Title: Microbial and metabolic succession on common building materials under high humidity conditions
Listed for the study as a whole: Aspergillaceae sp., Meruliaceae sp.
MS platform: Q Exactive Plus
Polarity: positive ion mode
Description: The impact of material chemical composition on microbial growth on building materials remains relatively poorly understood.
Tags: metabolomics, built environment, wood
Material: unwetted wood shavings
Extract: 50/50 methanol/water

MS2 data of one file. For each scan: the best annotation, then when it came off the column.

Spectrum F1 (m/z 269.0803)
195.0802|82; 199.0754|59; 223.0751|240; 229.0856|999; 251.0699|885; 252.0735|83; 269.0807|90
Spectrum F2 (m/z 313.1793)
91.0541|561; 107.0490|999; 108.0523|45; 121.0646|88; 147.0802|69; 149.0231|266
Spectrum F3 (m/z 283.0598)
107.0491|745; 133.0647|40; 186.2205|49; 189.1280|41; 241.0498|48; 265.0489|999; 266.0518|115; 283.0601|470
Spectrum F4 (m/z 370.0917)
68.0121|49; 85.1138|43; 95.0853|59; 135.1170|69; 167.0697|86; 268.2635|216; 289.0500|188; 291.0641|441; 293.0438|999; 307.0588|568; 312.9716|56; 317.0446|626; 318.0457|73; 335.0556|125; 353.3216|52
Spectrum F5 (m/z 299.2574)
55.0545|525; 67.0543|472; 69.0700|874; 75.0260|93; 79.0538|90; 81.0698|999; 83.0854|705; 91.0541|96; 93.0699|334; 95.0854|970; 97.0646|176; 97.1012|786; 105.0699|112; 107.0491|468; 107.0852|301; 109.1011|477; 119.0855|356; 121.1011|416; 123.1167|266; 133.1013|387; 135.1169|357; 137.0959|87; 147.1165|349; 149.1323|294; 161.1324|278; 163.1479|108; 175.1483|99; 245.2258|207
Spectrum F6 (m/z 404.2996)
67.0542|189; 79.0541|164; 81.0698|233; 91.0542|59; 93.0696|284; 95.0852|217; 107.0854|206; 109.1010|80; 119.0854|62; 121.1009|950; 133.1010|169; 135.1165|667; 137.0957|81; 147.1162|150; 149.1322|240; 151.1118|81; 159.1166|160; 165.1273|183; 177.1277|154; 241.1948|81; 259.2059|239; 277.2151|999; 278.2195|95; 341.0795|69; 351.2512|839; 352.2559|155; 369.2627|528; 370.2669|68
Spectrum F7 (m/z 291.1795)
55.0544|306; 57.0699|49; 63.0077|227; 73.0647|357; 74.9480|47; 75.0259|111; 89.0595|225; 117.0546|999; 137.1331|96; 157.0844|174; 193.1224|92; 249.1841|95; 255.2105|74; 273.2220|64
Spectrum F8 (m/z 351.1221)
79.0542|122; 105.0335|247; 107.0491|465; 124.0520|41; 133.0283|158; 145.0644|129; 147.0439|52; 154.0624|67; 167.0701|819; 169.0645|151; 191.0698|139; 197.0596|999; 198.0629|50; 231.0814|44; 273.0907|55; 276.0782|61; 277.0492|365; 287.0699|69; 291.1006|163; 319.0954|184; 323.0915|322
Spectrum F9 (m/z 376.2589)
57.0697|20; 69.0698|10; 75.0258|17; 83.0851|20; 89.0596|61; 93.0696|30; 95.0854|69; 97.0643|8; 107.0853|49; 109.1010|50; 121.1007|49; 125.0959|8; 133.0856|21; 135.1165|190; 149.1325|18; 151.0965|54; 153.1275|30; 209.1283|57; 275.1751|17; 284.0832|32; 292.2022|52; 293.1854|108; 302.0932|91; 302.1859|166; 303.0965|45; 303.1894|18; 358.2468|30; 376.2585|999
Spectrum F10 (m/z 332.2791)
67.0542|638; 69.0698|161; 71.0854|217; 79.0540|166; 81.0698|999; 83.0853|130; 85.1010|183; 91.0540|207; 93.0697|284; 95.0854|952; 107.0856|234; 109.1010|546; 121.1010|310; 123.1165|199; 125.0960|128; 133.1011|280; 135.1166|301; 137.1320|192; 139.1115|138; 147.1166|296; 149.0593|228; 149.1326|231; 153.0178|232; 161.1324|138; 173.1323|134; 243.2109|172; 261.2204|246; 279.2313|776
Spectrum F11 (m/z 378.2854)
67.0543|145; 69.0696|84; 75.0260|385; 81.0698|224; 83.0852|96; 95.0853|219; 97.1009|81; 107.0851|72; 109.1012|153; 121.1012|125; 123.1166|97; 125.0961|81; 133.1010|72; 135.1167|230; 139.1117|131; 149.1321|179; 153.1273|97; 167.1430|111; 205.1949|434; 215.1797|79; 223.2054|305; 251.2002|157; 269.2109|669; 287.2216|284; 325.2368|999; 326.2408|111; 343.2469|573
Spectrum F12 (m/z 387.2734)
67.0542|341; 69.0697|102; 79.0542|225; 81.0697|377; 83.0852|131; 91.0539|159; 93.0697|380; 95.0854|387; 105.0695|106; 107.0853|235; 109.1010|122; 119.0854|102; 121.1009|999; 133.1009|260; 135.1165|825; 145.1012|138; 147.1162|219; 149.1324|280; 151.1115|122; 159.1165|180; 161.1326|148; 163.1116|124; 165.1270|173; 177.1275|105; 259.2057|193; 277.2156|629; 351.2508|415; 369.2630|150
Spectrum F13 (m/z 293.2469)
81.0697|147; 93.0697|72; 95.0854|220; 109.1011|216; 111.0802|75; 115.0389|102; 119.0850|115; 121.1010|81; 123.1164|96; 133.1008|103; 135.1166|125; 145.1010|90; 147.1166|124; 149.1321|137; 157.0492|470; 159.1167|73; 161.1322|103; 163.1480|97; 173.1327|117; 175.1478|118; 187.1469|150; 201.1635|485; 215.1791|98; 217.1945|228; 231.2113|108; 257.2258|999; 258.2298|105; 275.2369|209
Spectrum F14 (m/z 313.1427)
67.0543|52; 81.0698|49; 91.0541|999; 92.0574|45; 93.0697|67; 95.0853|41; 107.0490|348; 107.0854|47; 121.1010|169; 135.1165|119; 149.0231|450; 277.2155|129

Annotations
F1 (269.0803): Ion formula C16H13O4+; adduct and structure open. Estimated probability 0.99. RT = 10.6 min.
Peak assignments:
  m/z 195.0802 C14H11O+ loss of C2H2O3
  m/z 199.0754 C13H11O2+ loss of C3H2O2
  m/z 223.0751 C15H11O2+ loss of CH2O2
  m/z 251.0699 C16H11O3+ loss of H2O
  m/z 269.0807 C16H13O4+ precursor
F2 (313.1793): Tentative composition C20H25O3+. RT = 10.9 min.
Peak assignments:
  m/z 91.0541 C7H7+
  m/z 107.0490 C7H7O+
  m/z 121.0646 C8H9O+
  m/z 147.0802 C10H11O+
  m/z 149.0231 C8H5O3+
F3 (283.0598): Likely formula C16H10O5 ([M+H]+, ion C16H11O5+). Estimated probability 0.92. RT = 10.3 min.
Peak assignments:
  m/z 241.0498 C14H9O4+ loss of C2H2O
  m/z 265.0489 C16H9O4+ loss of H2O
  m/z 283.0601 C16H11O5+ precursor
F4 (370.0917): Tentative composition C19H16NO7+. Estimated probability 0.64. RT = 10.4 min.
Peak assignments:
  m/z 68.0121 C3H2NO+
  m/z 167.0697 C9H11O3+
  m/z 291.0641 C18H11O4+ loss of CH5NO3
  m/z 293.0438 C17H9O5+ loss of C2H7NO2
  m/z 307.0588 C18H11O5+ loss of CH5NO2
  m/z 335.0556 C19H11O6+ loss of H2O + NH3
F5 (299.2574): Ion formula C18H35O3+; adduct and structure open. RT = 11.2 min.
Peak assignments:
  m/z 55.0545 C4H7+
  m/z 67.0543 C5H7+
  m/z 69.0700 C5H9+
  m/z 79.0538 C6H7+
  m/z 81.0698 C6H9+
  m/z 83.0854 C6H11+
  m/z 91.0541 C7H7+
  m/z 93.0699 C7H9+
  m/z 95.0854 C7H11+
  m/z 97.0646 C6H9O+
  m/z 97.1012 C7H13+
  m/z 105.0699 C8H9+
  m/z 107.0491 C7H7O+
  m/z 107.0852 C8H11+
  m/z 109.1011 C8H13+
  m/z 119.0855 C9H11+
  m/z 121.1011 C9H13+
  m/z 123.1167 C9H15+
  m/z 133.1013 C10H13+
  m/z 135.1169 C10H15+
  m/z 137.0959 C9H13O+
  m/z 147.1165 C11H15+
  m/z 149.1323 C11H17+
  m/z 161.1324 C12H17+
  m/z 163.1479 C12H19+
  m/z 245.2258 C18H29+ loss of 3 H2O
F6 (404.2996): Likely formula C21H38O6 ([M+NH4]+, ion C21H42NO6+). RT = 10.6 min.
Peak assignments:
  m/z 67.0542 C5H7+
  m/z 79.0541 C6H7+
  m/z 81.0698 C6H9+
  m/z 91.0542 C7H7+
  m/z 93.0696 C7H9+
  m/z 95.0852 C7H11+
  m/z 107.0854 C8H11+
  m/z 109.1010 C8H13+
  m/z 119.0854 C9H11+
  m/z 121.1009 C9H13+
  m/z 133.1010 C10H13+
  m/z 135.1165 C10H15+
  m/z 137.0957 C9H13O+
  m/z 147.1162 C11H15+
  m/z 149.1322 C11H17+
  m/z 151.1118 C10H15O+
  m/z 159.1166 C12H15+
  m/z 165.1273 C11H17O+
  m/z 177.1277 C12H17O+
  m/z 241.1948 C18H25+
  m/z 259.2059 C18H27O+
  m/z 277.2151 C18H29O2+
  m/z 369.2627 C21H37O5+ loss of H2O + NH3
F7 (291.1795): Likely formula C14H26O6 ([M+H]+, ion C14H27O6+). Estimated probability 0.91. RT = 10.9 min.
Possible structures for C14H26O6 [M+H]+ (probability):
  CC(OC(=O)OC(C)(C)C)C(C)OC(=O)OC(C)(C)C (0.08)
  CC(C)COC(=O)OC(C)C(C)OC(=O)OCC(C)C (0.04)
  butan-2-yl 3-butan-2-yloxycarbonyloxybutan-2-yl carbonate, CCC(C)OC(=O)OC(C)C(C)OC(=O)OC(C)CC (0.04)
  something else (0.84)
Peak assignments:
  m/z 55.0544 C4H7+
  m/z 57.0699 C4H9+
  m/z 63.0077 CH3O3+
  m/z 73.0647 C4H9O+
  m/z 89.0595 C4H9O2+
  m/z 117.0546 C5H9O3+
  m/z 137.1331 C10H17+
  m/z 193.1224 C12H17O2+ loss of C2H10O4
F8 (351.1221): Ion formula C21H19O5+; adduct and structure open. RT = 10.5 min.
Peak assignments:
  m/z 79.0542 C6H7+
  m/z 105.0335 C7H5O+
  m/z 107.0491 C7H7O+
  m/z 133.0283 C8H5O2+
  m/z 145.0644 C10H9O+
  m/z 147.0439 C9H7O2+
  m/z 167.0701 C9H11O3+
  m/z 169.0645 C12H9O+
  m/z 191.0698 C11H11O3+
  m/z 197.0596 C13H9O2+
  m/z 273.0907 C19H13O2+ loss of C2H6O3
  m/z 277.0492 C17H9O4+ loss of C4H10O
  m/z 287.0699 C19H11O3+ loss of C2H8O2
  m/z 291.1006 C19H15O3+ loss of C2H4O2
  m/z 319.0954 C20H15O4+ loss of CH4O
  m/z 323.0915 C19H15O5+ loss of C2H4
F9 (376.2589): Likely formula C21H33N3O3 ([M+H]+, ion C21H34N3O3+). Estimated probability 0.95. RT = 10.4 min.
Possible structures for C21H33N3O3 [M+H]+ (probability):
  CC(C)(C)C(=O)Nc1cc(NC(=O)C(C)(C)C)cc(NC(=O)C(C)(C)C)c1 (0.39)
  N-[3,5-bis(2-methylbutanoylamino)phenyl]-2-methylbutanamide, CCC(C)C(=O)Nc1cc(NC(=O)C(C)CC)cc(NC(=O)C(C)CC)c1 (0.05)
  something else (0.56)
Peak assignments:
  m/z 57.0697 C4H9+
  m/z 69.0698 C5H9+
  m/z 83.0851 C6H11+
  m/z 93.0696 C7H9+
  m/z 95.0854 C7H11+
  m/z 97.0643 C6H9O+
  m/z 107.0853 C8H11+
  m/z 109.1010 C8H13+
  m/z 121.1007 C9H13+
  m/z 125.0959 C8H13O+
  m/z 135.1165 C10H15+
  m/z 149.1325 C11H17+
  m/z 153.1275 C10H17O+
  m/z 209.1283 C11H17N2O2+
  m/z 275.1751 C16H23N2O2+
  m/z 292.2022 C16H26N3O2+ loss of C5H8O
  m/z 293.1854 C16H25N2O3+ loss of C5H9N
  m/z 302.1859 C17H24N3O2+ loss of C4H10O
  m/z 376.2585 C21H34N3O3+ precursor
F10 (332.2791): Likely formula C18H34O4 ([M+NH4]+, ion C18H38NO4+). RT = 10.6 min.
Peak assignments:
  m/z 67.0542 C5H7+
  m/z 69.0698 C5H9+
  m/z 71.0854 C5H11+
  m/z 79.0540 C6H7+
  m/z 81.0698 C6H9+
  m/z 83.0853 C6H11+
  m/z 85.1010 C6H13+
  m/z 91.0540 C7H7+
  m/z 93.0697 C7H9+
  m/z 95.0854 C7H11+
  m/z 107.0856 C8H11+
  m/z 109.1010 C8H13+
  m/z 121.1010 C9H13+
  m/z 123.1165 C9H15+
  m/z 125.0960 C8H13O+
  m/z 133.1011 C10H13+
  m/z 135.1166 C10H15+
  m/z 137.1320 C10H17+
  m/z 139.1115 C9H15O+
  m/z 147.1166 C11H15+
  m/z 149.1326 C11H17+
  m/z 161.1324 C12H17+
  m/z 173.1323 C13H17+
  m/z 243.2109 C18H27+ loss of H11NO4
  m/z 261.2204 C18H29O+ loss of H9NO3
  m/z 279.2313 C18H31O2+ loss of 2 H2O + NH3
F11 (378.2854): Tentative composition C19H40NO6+. RT = 10.6 min.
Peak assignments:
  m/z 67.0543 C5H7+
  m/z 69.0696 C5H9+
  m/z 81.0698 C6H9+
  m/z 83.0852 C6H11+
  m/z 95.0853 C7H11+
  m/z 97.1009 C7H13+
  m/z 107.0851 C8H11+
  m/z 109.1012 C8H13+
  m/z 121.1012 C9H13+
  m/z 123.1166 C9H15+
  m/z 125.0961 C8H13O+
  m/z 133.1010 C10H13+
  m/z 135.1167 C10H15+
  m/z 139.1117 C9H15O+
  m/z 149.1321 C11H17+
  m/z 153.1273 C10H17O+
  m/z 167.1430 C11H19O+
  m/z 205.1949 C15H25+
  m/z 215.1797 C16H23+
  m/z 251.2002 C16H27O2+
  m/z 269.2109 C16H29O3+
  m/z 287.2216 C16H31O4+ loss of C3H9NO2
  m/z 325.2368 C19H33O4+ loss of 2 H2O + NH3
  m/z 343.2469 C19H35O5+ loss of H2O + NH3
F12 (387.2734): Likely formula C21H38O6 ([M+H]+, ion C21H39O6+). Estimated probability 0.83. RT = 10.7 min.
Peak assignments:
  m/z 67.0542 C5H7+
  m/z 69.0697 C5H9+
  m/z 79.0542 C6H7+
  m/z 81.0697 C6H9+
  m/z 83.0852 C6H11+
  m/z 91.0539 C7H7+
  m/z 93.0697 C7H9+
  m/z 95.0854 C7H11+
  m/z 105.0695 C8H9+
  m/z 107.0853 C8H11+
  m/z 109.1010 C8H13+
  m/z 119.0854 C9H11+
  m/z 121.1009 C9H13+
  m/z 133.1009 C10H13+
  m/z 135.1165 C10H15+
  m/z 145.1012 C11H13+
  m/z 147.1162 C11H15+
  m/z 149.1324 C11H17+
  m/z 151.1115 C10H15O+
  m/z 159.1165 C12H15+
  m/z 161.1326 C12H17+
  m/z 163.1116 C11H15O+
  m/z 165.1270 C11H17O+
  m/z 177.1275 C12H17O+
  m/z 259.2057 C18H27O+
  m/z 277.2156 C18H29O2+
  m/z 369.2630 C21H37O5+ loss of H2O
F13 (293.2469): Likely formula C19H32O2 ([M+H]+, ion C19H33O2+). Estimated probability 0.98. RT = 11.6 min.
Peak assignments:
  m/z 81.0697 C6H9+
  m/z 93.0697 C7H9+
  m/z 95.0854 C7H11+
  m/z 109.1011 C8H13+
  m/z 111.0802 C7H11O+
  m/z 119.0850 C9H11+
  m/z 121.1010 C9H13+
  m/z 123.1164 C9H15+
  m/z 133.1008 C10H13+
  m/z 135.1166 C10H15+
  m/z 145.1010 C11H13+
  m/z 147.1166 C11H15+
  m/z 149.1321 C11H17+
  m/z 159.1167 C12H15+
  m/z 161.1322 C12H17+
  m/z 163.1480 C12H19+
  m/z 175.1478 C13H19+
  m/z 215.1791 C16H23+ loss of C3H10O2
  m/z 217.1945 C16H25+ loss of C3H8O2
  m/z 231.2113 C17H27+ loss of C2H6O2
  m/z 257.2258 C19H29+ loss of 2 H2O
  m/z 275.2369 C19H31O+ loss of H2O
F14 (313.1427): Likely formula C19H20O4 ([M+H]+, ion C19H21O4+). Estimated probability 0.95. RT = 11.2 min.
Peak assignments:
  m/z 67.0543 C5H7+
  m/z 81.0698 C6H9+
  m/z 91.0541 C7H7+
  m/z 93.0697 C7H9+
  m/z 95.0853 C7H11+
  m/z 107.0490 C7H7O+
  m/z 107.0854 C8H11+
  m/z 121.1010 C9H13+
  m/z 135.1165 C10H15+
  m/z 149.0231 C8H5O3+
